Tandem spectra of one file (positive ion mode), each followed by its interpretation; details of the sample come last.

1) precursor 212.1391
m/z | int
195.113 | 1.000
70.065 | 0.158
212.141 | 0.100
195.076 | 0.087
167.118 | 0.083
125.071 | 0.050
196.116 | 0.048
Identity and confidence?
The ion is C10H18N3O2+. Class: Carboxylic acids and derivatives. Estimated probability 0.99. It comes off at 0.4 min.
Peak formulas, by exact mass: m/z 212.141 C10H18N3O2+ precursor; m/z 195.113 C10H15N2O2+ (loss of NH3); m/z 167.118 C9H15N2O+ (loss of CH3NO); m/z 125.071 C6H9N2O+ (loss of C4H9NO); m/z 70.065 C4H8N+ (loss of C6H10N2O2)
Structure candidates, most likely first: O=C1C2CCCN2C(=O)C2CCCN12 as [M+NH4]+: 17%; NCCCC1NC(=O)C2CCCN2C1=O as [M+H]+: 4%; none of these: 79%

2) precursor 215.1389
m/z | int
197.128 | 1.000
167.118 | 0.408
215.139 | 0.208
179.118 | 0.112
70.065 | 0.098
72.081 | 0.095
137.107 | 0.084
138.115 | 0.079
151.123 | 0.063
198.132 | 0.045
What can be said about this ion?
Likely formula C10H18N2O3 ([M+H]+, ion C10H19N2O3+). Estimated probability 0.97. It comes off at 0.4 min.
Peak formulas, by exact mass: m/z 215.139 C10H19N2O3+ precursor; m/z 197.128 C10H17N2O2+ (loss of H2O); m/z 179.118 C10H15N2O+ (loss of 2 H2O); m/z 167.118 C9H15N2O+ (loss of CH4O2); m/z 151.123 C9H15N2+ (loss of CH2O2 + H2O); m/z 137.107 C8H13N2+ (loss of C2H6O3); m/z 72.081 C4H10N+ (loss of C6H9NO3); m/z 70.065 C4H8N+ (loss of C6H11NO3)

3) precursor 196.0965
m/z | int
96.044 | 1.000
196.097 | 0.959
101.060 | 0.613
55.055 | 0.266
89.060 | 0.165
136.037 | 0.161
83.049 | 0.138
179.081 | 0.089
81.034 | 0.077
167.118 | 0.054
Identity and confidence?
The ion is C10H14NO3+. Estimated probability 0.99. It comes off at 0.4 min.
Peak formulas, by exact mass: m/z 196.097 C10H14NO3+ precursor; m/z 101.060 C5H9O2+ (loss of C5H5NO); m/z 96.044 C5H6NO+ (loss of C5H8O2); m/z 89.060 C4H9O2+ (loss of C6H5NO); m/z 83.049 C5H7O+ (loss of C5H7NO2); m/z 81.034 C5H5O+ (loss of C5H9NO2); m/z 55.055 C4H7+ (loss of C6H7NO3)

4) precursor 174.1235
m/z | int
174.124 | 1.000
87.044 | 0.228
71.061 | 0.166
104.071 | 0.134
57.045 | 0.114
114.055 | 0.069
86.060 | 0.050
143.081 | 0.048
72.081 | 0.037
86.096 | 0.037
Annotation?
Likely formula C7H15N3O2 ([M+H]+, ion C7H16N3O2+). Class: Carboxylic acids and derivatives. Estimated probability 0.97. It comes off at 0.4 min.
Peak formulas, by exact mass: m/z 174.124 C7H16N3O2+ precursor; m/z 143.081 C6H11N2O2+ (loss of CH5N); m/z 114.055 C5H8NO2+ (loss of C2H8N2); m/z 104.071 C4H10NO2+ (loss of C3H6N2); m/z 87.044 C4H7O2+ (loss of C3H9N3); m/z 86.096 C5H12N+ (loss of C2H4N2O2); m/z 86.060 C4H8NO+ (loss of C3H8N2O); m/z 72.081 C4H10N+ (loss of C3H6N2O2); m/z 71.061 C3H7N2+ (loss of C4H9NO2); m/z 57.045 C2H5N2+ (loss of C5H11NO2)
Structure candidates for C7H15N3O2 [M+H]+, most likely first: CN=C(NC)NCCCC(=O)O (in silico): 21%; none of these: 79%

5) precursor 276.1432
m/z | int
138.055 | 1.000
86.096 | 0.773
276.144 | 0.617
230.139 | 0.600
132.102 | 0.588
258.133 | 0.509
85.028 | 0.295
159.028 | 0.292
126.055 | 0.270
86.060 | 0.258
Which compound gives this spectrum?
The ion is C12H22NO6+. Estimated probability 1.00. It comes off at 0.4 min.
Peak formulas, by exact mass: m/z 276.144 C12H22NO6+ precursor; m/z 258.133 C12H20NO5+ (loss of H2O); m/z 230.139 C11H20NO4+ (loss of CH2O2); m/z 138.055 C7H8NO2+ (loss of C5H14O4); m/z 132.102 C6H14NO2+ (loss of C6H8O4); m/z 126.055 C6H8NO2+ (loss of C6H14O4); m/z 86.096 C5H12N+ (loss of C7H10O6); m/z 86.060 C4H8NO+ (loss of C8H14O5); m/z 85.028 C4H5O2+ (loss of C8H17NO4)
Structure candidates for C12H23NO7 [M+H-H2O]+, most likely first: CC(C)CC(NC(C=O)C(O)C(O)C(O)CO)C(=O)O: 24%; CC(C)CC(NCC(=O)C(O)C(O)C(O)CO)C(=O)O: 6%; none of these: 70%

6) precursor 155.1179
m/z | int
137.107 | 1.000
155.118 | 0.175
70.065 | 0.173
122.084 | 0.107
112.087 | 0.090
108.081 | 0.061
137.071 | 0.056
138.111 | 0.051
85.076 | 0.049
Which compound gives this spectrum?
The ion is C8H15N2O+. Estimated probability 1.00. It comes off at 0.4 min.
Peak formulas, by exact mass: m/z 155.118 C8H15N2O+ precursor; m/z 137.107 C8H13N2+ (loss of H2O); m/z 122.084 C7H10N2+•; m/z 108.081 C7H10N+ (loss of CH5NO); m/z 85.076 C4H9N2+ (loss of C4H6O); m/z 70.065 C4H8N+ (loss of C4H7NO)
Structure candidates for C8H14N2O [M+H]+, most likely first: (2-tert-butyl-1H-imidazol-5-yl)methanol, CC(C)(C)c1ncc(CO)[nH]1: 10%; (5-methyl-2-propan-2-yl-1H-imidazol-4-yl)methanol, Cc1[nH]c(C(C)C)nc1CO: 5%; (2-butyl-1H-imidazol-5-yl)methanol, CCCCc1ncc(CO)[nH]1: 4%; none of these: 81%

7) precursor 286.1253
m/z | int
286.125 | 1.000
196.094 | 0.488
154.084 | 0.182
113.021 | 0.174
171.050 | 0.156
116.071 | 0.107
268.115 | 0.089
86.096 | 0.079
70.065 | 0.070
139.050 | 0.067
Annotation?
The ion is C11H21NNaO6+. Class: Carboxylic acids and derivatives. Estimated probability 0.94. It comes off at 0.4 min.
Peak formulas, by exact mass: m/z 286.125 C11H21NNaO6+ precursor; m/z 268.115 C11H19NNaO5+ (loss of H2O); m/z 196.094 C8H15NNaO3+ (loss of C3H6O3); m/z 154.084 C6H13NNaO2+ (loss of C5H8O4); m/z 116.071 C5H10NO2+ (loss of C6H11NaO4); m/z 113.021 C3H6NaO3+ (loss of C8H15NO3); m/z 86.096 C5H12N+; m/z 70.065 C4H8N+

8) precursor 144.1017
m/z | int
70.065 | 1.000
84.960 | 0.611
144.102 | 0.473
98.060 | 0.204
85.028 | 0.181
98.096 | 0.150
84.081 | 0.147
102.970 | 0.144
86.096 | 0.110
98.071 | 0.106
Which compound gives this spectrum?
The ion is C7H14NO2+. Estimated probability 0.99. It comes off at 0.4 min.
Peak formulas, by exact mass: m/z 144.102 C7H14NO2+ precursor; m/z 98.096 C6H12N+ (loss of CH2O2); m/z 98.060 C5H8NO+ (loss of C2H6O); m/z 86.096 C5H12N+ (loss of C2H2O2); m/z 85.028 C4H5O2+ (loss of C3H9N); m/z 84.081 C5H10N+ (loss of C2H4O2); m/z 70.065 C4H8N+ (loss of C3H6O2)

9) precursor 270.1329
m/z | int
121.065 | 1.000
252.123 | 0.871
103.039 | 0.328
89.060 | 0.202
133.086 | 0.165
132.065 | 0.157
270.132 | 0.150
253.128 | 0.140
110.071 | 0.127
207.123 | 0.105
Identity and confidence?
Likely formula C13H19NO5 ([M+H]+, ion C13H20NO5+). Estimated probability 0.92. It comes off at 0.4 min.
Peak formulas, by exact mass: m/z 270.132 C13H20NO5+ precursor; m/z 252.123 C13H18NO4+ (loss of H2O); m/z 132.065 C5H10NO3+ (loss of C8H10O2); m/z 121.065 C8H9O+ (loss of C5H11NO4); m/z 103.039 C4H7O3+ (loss of C9H13NO2); m/z 89.060 C4H9O2+ (loss of C9H11NO3)

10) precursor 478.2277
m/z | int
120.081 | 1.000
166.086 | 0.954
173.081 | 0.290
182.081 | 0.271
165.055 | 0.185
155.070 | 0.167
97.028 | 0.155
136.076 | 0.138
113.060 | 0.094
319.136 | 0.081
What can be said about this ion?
Tentative composition C21H36NO11+. Estimated probability 0.57. It comes off at 0.4 min.
Peak formulas, by exact mass: m/z 182.081 C9H12NO3+; m/z 173.081 C8H13O4+; m/z 166.086 C9H12NO2+; m/z 165.055 C9H9O3+; m/z 155.070 C8H11O3+; m/z 136.076 C8H10NO+; m/z 120.081 C8H10N+; m/z 113.060 C6H9O2+; m/z 97.028 C5H5O2+

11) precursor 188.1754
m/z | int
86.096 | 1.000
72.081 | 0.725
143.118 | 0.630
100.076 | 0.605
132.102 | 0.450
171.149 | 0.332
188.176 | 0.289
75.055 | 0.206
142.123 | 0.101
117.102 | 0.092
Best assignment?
Likely formula C9H21N3O ([M+H]+, ion C9H22N3O+). Estimated probability 0.75. It comes off at 0.5 min.
Peak formulas, by exact mass: m/z 188.176 C9H22N3O+ precursor; m/z 171.149 C9H19N2O+ (loss of NH3); m/z 143.118 C7H15N2O+ (loss of C2H7N); m/z 142.123 C8H16NO+ (loss of CH6N2); m/z 117.102 C5H13N2O+ (loss of C4H9N); m/z 100.076 C5H10NO+ (loss of C4H12N2); m/z 86.096 C5H12N+ (loss of C4H10N2O); m/z 75.055 C2H7N2O+ (loss of C7H15N); m/z 72.081 C4H10N+ (loss of C5H12N2O)
Structure candidates for C9H21N3O [M+H]+, most likely first: N1-Acetylspermidine, CC(=O)NCCCNCCCCN: 8%; N8-Acetylspermidine, CC(=O)NCCCCNCCCN: 4%; none of these: 88%

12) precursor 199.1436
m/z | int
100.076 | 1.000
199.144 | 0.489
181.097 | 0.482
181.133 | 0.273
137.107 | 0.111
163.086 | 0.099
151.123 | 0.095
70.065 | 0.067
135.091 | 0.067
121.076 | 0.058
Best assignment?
The ion is C10H19N2O2+. Estimated probability 0.99. It comes off at 0.5 min.
Peak formulas, by exact mass: m/z 199.144 C10H19N2O2+ precursor; m/z 181.133 C10H17N2O+ (loss of H2O); m/z 151.123 C9H15N2+ (loss of CH4O2); m/z 137.107 C8H13N2+ (loss of C2H6O2); m/z 135.091 C8H11N2+ (loss of C2H8O2); m/z 121.076 C7H9N2+ (loss of C3H10O2); m/z 100.076 C5H10NO+ (loss of C5H9NO); m/z 70.065 C4H8N+ (loss of C6H11NO2)

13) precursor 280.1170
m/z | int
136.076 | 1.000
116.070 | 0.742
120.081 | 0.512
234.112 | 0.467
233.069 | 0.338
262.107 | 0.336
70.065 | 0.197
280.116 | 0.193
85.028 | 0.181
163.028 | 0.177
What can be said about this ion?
The ion is C14H18NO5+. Class: Carboxylic acids and derivatives. Estimated probability 1.00. It comes off at 0.5 min.
Peak formulas, by exact mass: m/z 280.116 C14H18NO5+ precursor; m/z 262.107 C14H16NO4+ (loss of H2O); m/z 234.112 C13H16NO3+ (loss of CH2O2); m/z 233.069 C12H11NO4+•; m/z 136.076 C8H10NO+ (loss of C6H8O4); m/z 120.081 C8H10N+ (loss of C6H8O5); m/z 116.070 C5H10NO2+ (loss of C9H8O3); m/z 85.028 C4H5O2+ (loss of C10H13NO3); m/z 70.065 C4H8N+

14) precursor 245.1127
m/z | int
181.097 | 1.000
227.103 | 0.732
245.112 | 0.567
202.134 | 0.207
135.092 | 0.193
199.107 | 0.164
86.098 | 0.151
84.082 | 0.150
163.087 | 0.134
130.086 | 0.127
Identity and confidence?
Tentative composition C10H17N2O5+. Class: Carboxylic acids and derivatives. Estimated probability 0.88. It comes off at 0.5 min.
Peak formulas, by exact mass: m/z 245.112 C10H17N2O5+ precursor; m/z 227.103 C10H15N2O4+ (loss of H2O); m/z 199.107 C9H15N2O3+ (loss of CH2O2); m/z 181.097 C9H13N2O2+ (loss of CH2O2 + H2O); m/z 163.087 C9H11N2O+ (loss of CH6O4); m/z 135.092 C8H11N2+ (loss of C2H6O5); m/z 130.086 C6H12NO2+ (loss of C4H5NO3)

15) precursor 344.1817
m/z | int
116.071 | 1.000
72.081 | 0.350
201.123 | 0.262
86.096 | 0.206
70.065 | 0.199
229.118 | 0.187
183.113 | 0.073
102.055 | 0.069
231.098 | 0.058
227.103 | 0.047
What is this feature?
Likely formula C15H25N3O6 ([M+H]+, ion C15H26N3O6+). Class: Carboxylic acids and derivatives. Estimated probability 0.98. It comes off at 0.5 min.
Peak formulas, by exact mass: m/z 231.098 C9H15N2O5+ (loss of C6H11NO); m/z 229.118 C10H17N2O4+ (loss of C5H9NO2); m/z 227.103 C10H15N2O4+ (loss of C5H11NO2); m/z 201.123 C9H17N2O3+ (loss of C6H9NO3); m/z 183.113 C9H15N2O2+ (loss of C6H11NO4); m/z 116.071 C5H10NO2+; m/z 102.055 C4H8NO2+; m/z 86.096 C5H12N+; m/z 72.081 C4H10N+; m/z 70.065 C4H8N+
Structure candidates for C15H25N3O6 [M+H]+, most likely first: Val-Glu-Pro, CC(C)C(N)C(=O)NC(CCC(=O)O)C(=O)N1CCCC1C(=O)O: 38%; Glu-Val-Pro, CC(C)C(NC(=O)C(N)CCC(=O)O)C(=O)N1CCCC1C(=O)O: 11%; none of these: 51%

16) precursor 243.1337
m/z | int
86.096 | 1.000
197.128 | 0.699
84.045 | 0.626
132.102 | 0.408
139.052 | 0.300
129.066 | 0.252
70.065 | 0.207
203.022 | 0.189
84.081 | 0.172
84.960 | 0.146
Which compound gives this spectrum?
The ion is C11H19N2O4+. Estimated probability 1.00. It comes off at 0.6 min.
Peak formulas, by exact mass: m/z 197.128 C10H17N2O2+ (loss of CH2O2); m/z 132.102 C6H14NO2+ (loss of C5H5NO2); m/z 129.066 C5H9N2O2+ (loss of C6H10O2); m/z 86.096 C5H12N+ (loss of C6H7NO4); m/z 84.081 C5H10N+ (loss of C6H9NO4); m/z 84.045 C4H6NO+ (loss of C7H13NO3); m/z 70.065 C4H8N+ (loss of C7H11NO4)

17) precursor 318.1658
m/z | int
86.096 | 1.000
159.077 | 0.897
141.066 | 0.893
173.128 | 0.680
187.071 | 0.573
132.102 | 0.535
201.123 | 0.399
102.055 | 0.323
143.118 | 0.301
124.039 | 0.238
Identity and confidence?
Likely formula C13H23N3O6 ([M+H]+, ion C13H24N3O6+). Estimated probability 0.98. It comes off at 0.7 min.
Peak formulas, by exact mass: m/z 201.123 C9H17N2O3+ (loss of C4H7NO3); m/z 187.071 C7H11N2O4+ (loss of C6H13NO2); m/z 173.128 C8H17N2O2+ (loss of C5H7NO4); m/z 159.077 C6H11N2O3+ (loss of C7H13NO3); m/z 143.118 C7H15N2O+ (loss of C6H9NO5); m/z 141.066 C6H9N2O2+ (loss of C7H15NO4); m/z 132.102 C6H14NO2+ (loss of C7H10N2O4); m/z 124.039 C6H6NO2+ (loss of C7H18N2O4); m/z 102.055 C4H8NO2+; m/z 86.096 C5H12N+

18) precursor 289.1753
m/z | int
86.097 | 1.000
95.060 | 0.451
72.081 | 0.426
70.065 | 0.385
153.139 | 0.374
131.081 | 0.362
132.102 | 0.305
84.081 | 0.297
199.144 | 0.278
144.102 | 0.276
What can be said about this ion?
Likely formula C13H24N2O5 ([M+H]+, ion C13H25N2O5+). Class: Carboxylic acids and derivatives. Estimated probability 0.97. It comes off at 0.7 min.
Peak formulas, by exact mass: m/z 199.144 C10H19N2O2+ (loss of C3H6O3); m/z 153.139 C9H17N2+ (loss of C4H8O5); m/z 144.102 C7H14NO2+ (loss of C6H11NO3); m/z 132.102 C6H14NO2+ (loss of C7H11NO3); m/z 131.081 C5H11N2O2+ (loss of C8H14O3); m/z 95.060 C5H7N2+ (loss of C8H18O5); m/z 86.097 C5H12N+; m/z 84.081 C5H10N+; m/z 72.081 C4H10N+; m/z 70.065 C4H8N+

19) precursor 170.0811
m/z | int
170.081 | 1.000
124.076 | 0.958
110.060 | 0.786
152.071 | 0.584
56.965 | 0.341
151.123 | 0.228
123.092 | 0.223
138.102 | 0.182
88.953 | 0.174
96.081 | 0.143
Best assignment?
The ion is C8H12NO3+. Estimated probability 1.00. It comes off at 0.7 min.
Peak formulas, by exact mass: m/z 170.081 C8H12NO3+ precursor; m/z 152.071 C8H10NO2+ (loss of H2O); m/z 124.076 C7H10NO+ (loss of CH2O2); m/z 110.060 C6H8NO+ (loss of C2H4O2); m/z 96.081 C6H10N+ (loss of C2H2O3)

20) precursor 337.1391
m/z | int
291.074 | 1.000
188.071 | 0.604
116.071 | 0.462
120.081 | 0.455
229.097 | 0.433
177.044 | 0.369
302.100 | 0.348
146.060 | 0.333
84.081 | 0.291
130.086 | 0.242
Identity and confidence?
Likely formula C16H20N2O6 ([M+H]+, ion C16H21N2O6+). Estimated probability 0.93. It comes off at 0.7 min.
Peak formulas, by exact mass: m/z 302.100 C16H16NO5+ (loss of H2O + NH3); m/z 291.074 C14H13NO6+•; m/z 229.097 C13H13N2O2+ (loss of C3H8O4); m/z 188.071 C11H10NO2+ (loss of C5H11NO4); m/z 146.060 C9H8NO+ (loss of C7H13NO5); m/z 130.086 C6H12NO2+; m/z 120.081 C8H10N+; m/z 116.071 C5H10NO2+; m/z 84.081 C5H10N+

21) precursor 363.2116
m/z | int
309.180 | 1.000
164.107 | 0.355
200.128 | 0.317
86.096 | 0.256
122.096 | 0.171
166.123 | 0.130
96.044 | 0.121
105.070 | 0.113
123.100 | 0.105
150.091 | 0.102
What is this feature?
Likely formula C16H30N2O7 ([M+H]+, ion C16H31N2O7+). Estimated probability 0.96. It comes off at 0.8 min.
Peak formulas, by exact mass: m/z 309.180 C16H25N2O4+ (loss of 3 H2O); m/z 200.128 C10H18NO3+ (loss of C6H13NO4); m/z 166.123 C10H16NO+ (loss of C6H15NO6); m/z 164.107 C10H14NO+ (loss of C6H17NO6); m/z 150.091 C9H12NO+; m/z 122.096 C8H12N+; m/z 105.070 C8H9+; m/z 96.044 C5H6NO+; m/z 86.096 C5H12N+

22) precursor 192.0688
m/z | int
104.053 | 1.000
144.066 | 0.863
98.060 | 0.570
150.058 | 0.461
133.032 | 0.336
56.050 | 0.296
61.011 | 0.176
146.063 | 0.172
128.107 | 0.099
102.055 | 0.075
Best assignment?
Neutral formula C7H13NO3S ([M+H]+); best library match N-acetyl-dl-methionine, SMILES CSCCC(N=C(C)O)C(=O)O. The isomer CCCC(=O)NC(CS)C(=O)O fits about as well. Class: Organic acids and derivatives / Carboxylic acids and derivatives. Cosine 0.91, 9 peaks. It comes off at 0.9 min.
Peak formulas, by exact mass: m/z 150.058 C5H12NO2S+ (loss of C2H2O); m/z 146.063 C6H12NOS+ (loss of CH2O2); m/z 144.066 C6H10NO3+ (loss of CH4S); m/z 133.032 C5H9O2S+ (loss of C2H5NO); m/z 104.053 C4H10NS+ (loss of C3H4O3); m/z 102.055 C4H8NO2+ (loss of C3H6OS); m/z 98.060 C5H8NO+ (loss of C2H6O2S); m/z 61.011 C2H5S+ (loss of C5H9NO3); m/z 56.050 C3H6N+ (loss of C4H8O3S)

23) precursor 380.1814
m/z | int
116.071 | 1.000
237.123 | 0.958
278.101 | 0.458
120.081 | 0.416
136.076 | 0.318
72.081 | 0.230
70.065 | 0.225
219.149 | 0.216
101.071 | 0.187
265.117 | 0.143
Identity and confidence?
Likely formula C18H25N3O6 ([M+H]+, ion C18H26N3O6+). Class: Carboxylic acids and derivatives. Estimated probability 0.94. It comes off at 0.9 min.
Peak formulas, by exact mass: m/z 278.101 C14H16NO5+ (loss of C4H10N2O); m/z 265.117 C13H17N2O4+ (loss of C5H9NO2); m/z 237.123 C12H17N2O3+ (loss of C6H9NO3); m/z 219.149 C13H19N2O+ (loss of C5H7NO5); m/z 136.076 C8H10NO+; m/z 120.081 C8H10N+; m/z 116.071 C5H10NO2+; m/z 101.071 C4H9N2O+; m/z 72.081 C4H10N+; m/z 70.065 C4H8N+
Structure candidates for C18H25N3O6 [M+H]+, most likely first: Thr-Tyr-Pro, CC(O)C(N)C(=O)NC(Cc1ccc(O)cc1)C(=O)N1CCCC1C(=O)O: 18%; Tyr-Thr-Pro, CC(O)C(NC(=O)C(N)Cc1ccc(O)cc1)C(=O)N1CCCC1C(=O)O: 7%; none of these: 75%

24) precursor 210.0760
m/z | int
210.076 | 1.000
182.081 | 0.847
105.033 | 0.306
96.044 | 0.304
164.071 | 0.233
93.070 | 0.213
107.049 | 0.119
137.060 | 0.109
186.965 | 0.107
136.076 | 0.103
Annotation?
Likely formula C10H11NO4 ([M+H]+, ion C10H12NO4+). Estimated probability 0.87. It comes off at 1.0 min.
Peak formulas, by exact mass: m/z 210.076 C10H12NO4+ precursor; m/z 182.081 C9H12NO3+ (loss of CO); m/z 164.071 C9H10NO2+ (loss of CH2O2); m/z 137.060 C8H9O2+ (loss of C2H3NO2); m/z 136.076 C8H10NO+ (loss of C2H2O3); m/z 107.049 C7H7O+ (loss of C3H5NO3); m/z 105.033 C7H5O+ (loss of C3H7NO3); m/z 96.044 C5H6NO+ (loss of C5H6O3); m/z 93.070 C7H9+ (loss of C3H3NO4)

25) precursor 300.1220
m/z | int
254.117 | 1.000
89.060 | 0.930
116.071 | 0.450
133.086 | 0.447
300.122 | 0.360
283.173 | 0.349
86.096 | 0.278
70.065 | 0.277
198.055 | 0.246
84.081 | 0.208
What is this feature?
Tentative composition C17H18NO4+. Estimated probability 0.63. It comes off at 1.0 min.
Peak formulas, by exact mass: m/z 300.122 C17H18NO4+ precursor; m/z 254.117 C16H16NO2+ (loss of CH2O2); m/z 198.055 C12H8NO2+ (loss of C5H10O2); m/z 116.071 C5H10NO2+ (loss of C12H8O2); m/z 86.096 C5H12N+; m/z 84.081 C5H10N+; m/z 70.065 C4H8N+

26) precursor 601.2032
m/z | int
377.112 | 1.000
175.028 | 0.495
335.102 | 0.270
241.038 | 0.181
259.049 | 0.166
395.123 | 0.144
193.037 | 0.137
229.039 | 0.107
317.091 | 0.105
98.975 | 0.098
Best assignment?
No confident match or formula. It comes off at 1.0 min.

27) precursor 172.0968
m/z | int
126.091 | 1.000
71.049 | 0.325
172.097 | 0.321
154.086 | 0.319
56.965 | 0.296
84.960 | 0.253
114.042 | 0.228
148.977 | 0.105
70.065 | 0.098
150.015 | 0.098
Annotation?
The ion is C8H14NO3+. Estimated probability 1.00. It comes off at 1.1 min.
Peak formulas, by exact mass: m/z 172.097 C8H14NO3+ precursor; m/z 154.086 C8H12NO2+ (loss of H2O); m/z 126.091 C7H12NO+ (loss of CH2O2); m/z 71.049 C4H7O+ (loss of C4H7NO2); m/z 70.065 C4H8N+ (loss of C4H6O3)

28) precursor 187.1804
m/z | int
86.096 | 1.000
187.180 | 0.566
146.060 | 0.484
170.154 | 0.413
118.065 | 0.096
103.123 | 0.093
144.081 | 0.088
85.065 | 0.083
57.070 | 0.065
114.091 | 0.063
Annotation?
Likely formula C10H22N2O ([M+H]+, ion C10H23N2O+). Class: Carboximidic acids and derivatives. Estimated probability 0.99. It comes off at 1.1 min.
Peak formulas, by exact mass: m/z 187.180 C10H23N2O+ precursor; m/z 170.154 C10H20NO+ (loss of NH3); m/z 114.091 C6H12NO+ (loss of C4H11N); m/z 103.123 C5H15N2+ (loss of C5H8O); m/z 86.096 C5H12N+ (loss of C5H11NO); m/z 85.065 C5H9O+ (loss of C5H14N2); m/z 57.070 C4H9+ (loss of C6H14N2O)
Structure candidates for C10H22N2O [M+H]+, most likely first: C5:0 Cadaverine, CCCCC(=O)NCCCCCN (in silico): 8%; N-(5-aminopentyl)-3-methylbutanamide, CC(C)CC(=O)NCCCCCN (in silico): 4%; none of these: 88%

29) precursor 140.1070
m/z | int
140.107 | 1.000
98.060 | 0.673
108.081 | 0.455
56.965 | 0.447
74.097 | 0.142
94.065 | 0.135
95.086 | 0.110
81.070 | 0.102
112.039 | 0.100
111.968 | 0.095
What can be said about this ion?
Likely formula C8H13NO ([M+H]+, ion C8H14NO+). Estimated probability 0.93. It comes off at 1.1 min.
Peak formulas, by exact mass: m/z 140.107 C8H14NO+ precursor; m/z 108.081 C7H10N+ (loss of CH4O); m/z 98.060 C5H8NO+ (loss of C3H6); m/z 95.086 C7H11+ (loss of CH3NO); m/z 94.065 C6H8N+ (loss of C2H6O); m/z 81.070 C6H9+ (loss of C2H5NO); m/z 74.097 C4H12N+ (loss of C4H2O)

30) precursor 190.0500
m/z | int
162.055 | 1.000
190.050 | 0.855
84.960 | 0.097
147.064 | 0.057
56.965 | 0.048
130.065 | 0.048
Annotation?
Likely formula C10H7NO3 ([M+H]+, ion C10H8NO3+). Estimated probability 0.94. It comes off at 1.1 min.
Peak formulas, by exact mass: m/z 190.050 C10H8NO3+ precursor; m/z 162.055 C9H8NO2+ (loss of CO)
Structure candidates for C10H7NO3 [M+H]+, most likely first: Kynurenic acid, O=C(O)c1cc(=O)c2ccccc2[nH]1: 39%; (8-hydroxyquinolin-2-yl) formate, O=COc1ccc2cccc(O)c2n1: 7%; 8-hydroxy-2-quinolinecarboxylic acid, O=C(O)c1ccc2cccc(O)c2n1: 4%; none of these: 50%

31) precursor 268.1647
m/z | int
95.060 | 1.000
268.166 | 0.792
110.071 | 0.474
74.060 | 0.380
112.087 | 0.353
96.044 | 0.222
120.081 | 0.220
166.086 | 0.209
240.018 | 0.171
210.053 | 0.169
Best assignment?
Likely formula C13H21N3O3 ([M+H]+, ion C13H22N3O3+). Estimated probability 0.80. It comes off at 1.2 min.
Peak formulas, by exact mass: m/z 268.166 C13H22N3O3+ precursor; m/z 166.086 C9H12NO2+ (loss of C4H10N2O); m/z 120.081 C8H10N+ (loss of C5H12N2O3); m/z 112.087 C5H10N3+ (loss of C8H12O3); m/z 110.071 C5H8N3+ (loss of C8H14O3); m/z 96.044 C5H6NO+ (loss of C8H16N2O2); m/z 95.060 C5H7N2+ (loss of C8H15NO3); m/z 74.060 C3H8NO+ (loss of C10H14N2O2)

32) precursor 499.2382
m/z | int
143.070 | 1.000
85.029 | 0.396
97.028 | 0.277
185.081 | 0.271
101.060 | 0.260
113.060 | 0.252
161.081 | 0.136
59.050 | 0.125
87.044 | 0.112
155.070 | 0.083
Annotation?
The ion is C21H39O13+. Estimated probability 0.94. It comes off at 1.2 min.
Peak formulas, by exact mass: m/z 185.081 C9H13O4+; m/z 161.081 C7H13O4+; m/z 155.070 C8H11O3+; m/z 143.070 C7H11O3+; m/z 113.060 C6H9O2+; m/z 101.060 C5H9O2+; m/z 97.028 C5H5O2+; m/z 87.044 C4H7O2+; m/z 85.029 C4H5O2+; m/z 59.050 C3H7O+

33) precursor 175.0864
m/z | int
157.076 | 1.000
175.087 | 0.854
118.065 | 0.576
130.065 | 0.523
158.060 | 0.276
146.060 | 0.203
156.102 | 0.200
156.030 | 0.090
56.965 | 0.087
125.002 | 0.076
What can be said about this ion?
Likely formula C10H10N2O ([M+H]+, ion C10H11N2O+). Estimated probability 0.95. It comes off at 1.2 min.
Peak formulas, by exact mass: m/z 175.087 C10H11N2O+ precursor; m/z 158.060 C10H8NO+ (loss of NH3); m/z 157.076 C10H9N2+ (loss of H2O); m/z 146.060 C9H8NO+ (loss of CH3N); m/z 130.065 C9H8N+ (loss of CH3NO); m/z 118.065 C8H8N+ (loss of C2H3NO)
Structure candidates for C10H10N2O [M+H]+, most likely first: 2-amino-1-(1H-indol-3-yl)ethanone, NCC(=O)c1c[nH]c2ccccc12: 33%; none of these: 67%

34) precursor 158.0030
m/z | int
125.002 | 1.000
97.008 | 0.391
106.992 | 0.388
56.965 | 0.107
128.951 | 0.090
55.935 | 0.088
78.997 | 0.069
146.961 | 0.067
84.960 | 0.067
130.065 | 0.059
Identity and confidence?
No annotation. It comes off at 1.2 min.

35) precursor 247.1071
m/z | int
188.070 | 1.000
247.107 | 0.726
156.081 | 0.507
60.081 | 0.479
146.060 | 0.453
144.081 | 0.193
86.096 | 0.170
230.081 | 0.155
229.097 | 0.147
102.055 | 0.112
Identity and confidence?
Likely formula C13H14N2O3 ([M+H]+, ion C13H15N2O3+). Estimated probability 0.80. It comes off at 1.3 min.
Peak formulas, by exact mass: m/z 247.107 C13H15N2O3+ precursor; m/z 230.081 C13H12NO3+ (loss of NH3); m/z 229.097 C13H13N2O2+ (loss of H2O); m/z 188.070 C11H10NO2+ (loss of C2H5NO); m/z 156.081 C11H10N+ (loss of C2H5NO3); m/z 146.060 C9H8NO+ (loss of C4H7NO2); m/z 144.081 C10H10N+ (loss of C3H5NO3); m/z 102.055 C4H8NO2+ (loss of C9H7NO); m/z 60.081 C3H10N+ (loss of C10H5NO3)

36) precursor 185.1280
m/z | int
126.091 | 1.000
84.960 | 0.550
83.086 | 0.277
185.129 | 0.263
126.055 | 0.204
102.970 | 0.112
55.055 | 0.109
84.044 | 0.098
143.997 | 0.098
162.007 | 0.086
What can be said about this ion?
The ion is C9H17N2O2+. Another ion of the same compound would help confirm this. Estimated probability 0.91. It comes off at 1.4 min.
Peak formulas, by exact mass: m/z 185.129 C9H17N2O2+ precursor; m/z 126.091 C7H12NO+ (loss of C2H5NO); m/z 126.055 C6H8NO2+ (loss of C3H9N); m/z 84.044 C4H6NO+ (loss of C5H11NO); m/z 83.086 C6H11+ (loss of C3H6N2O2); m/z 55.055 C4H7+ (loss of C5H10N2O2)

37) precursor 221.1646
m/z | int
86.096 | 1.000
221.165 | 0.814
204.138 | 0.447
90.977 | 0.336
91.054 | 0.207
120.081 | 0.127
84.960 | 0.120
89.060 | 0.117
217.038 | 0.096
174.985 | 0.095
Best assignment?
Likely formula C13H20N2O ([M+H]+, ion C13H21N2O+). Class: Benzene and substituted derivatives. Estimated probability 0.96. It comes off at 1.5 min.
Peak formulas, by exact mass: m/z 221.165 C13H21N2O+ precursor; m/z 204.138 C13H18NO+ (loss of NH3); m/z 120.081 C8H10N+ (loss of C5H11NO); m/z 91.054 C7H7+ (loss of C6H14N2O); m/z 86.096 C5H12N+ (loss of C8H9NO)
Structure candidates for C13H20N2O [M+H]+, most likely first: N-(5-aminopentyl)-2-phenylacetamide, NCCCCCNC(=O)Cc1ccccc1 (in silico): 22%; none of these: 78%

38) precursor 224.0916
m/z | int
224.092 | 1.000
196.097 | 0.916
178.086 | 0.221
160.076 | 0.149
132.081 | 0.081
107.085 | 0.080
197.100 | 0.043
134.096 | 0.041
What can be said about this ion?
Likely formula C11H13NO4 ([M+H]+, ion C11H14NO4+). Estimated probability 0.86. It comes off at 1.6 min.
Peak formulas, by exact mass: m/z 224.092 C11H14NO4+ precursor; m/z 196.097 C10H14NO3+ (loss of CO); m/z 178.086 C10H12NO2+ (loss of CH2O2); m/z 160.076 C10H10NO+ (loss of CH2O2 + H2O); m/z 134.096 C9H12N+ (loss of C2H2O4); m/z 132.081 C9H10N+ (loss of C2H4O4); m/z 107.085 C8H11+ (loss of C3H3NO4)

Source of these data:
Organism: Homo sapiens
MS platform: Q Exactive
Study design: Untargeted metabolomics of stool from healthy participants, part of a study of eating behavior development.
Method: C18 RP-UHPLC, Q Exactive, positive mode
Clinical group: healthy
Extract: ethanol-water (9:1)
Material: stool
Title: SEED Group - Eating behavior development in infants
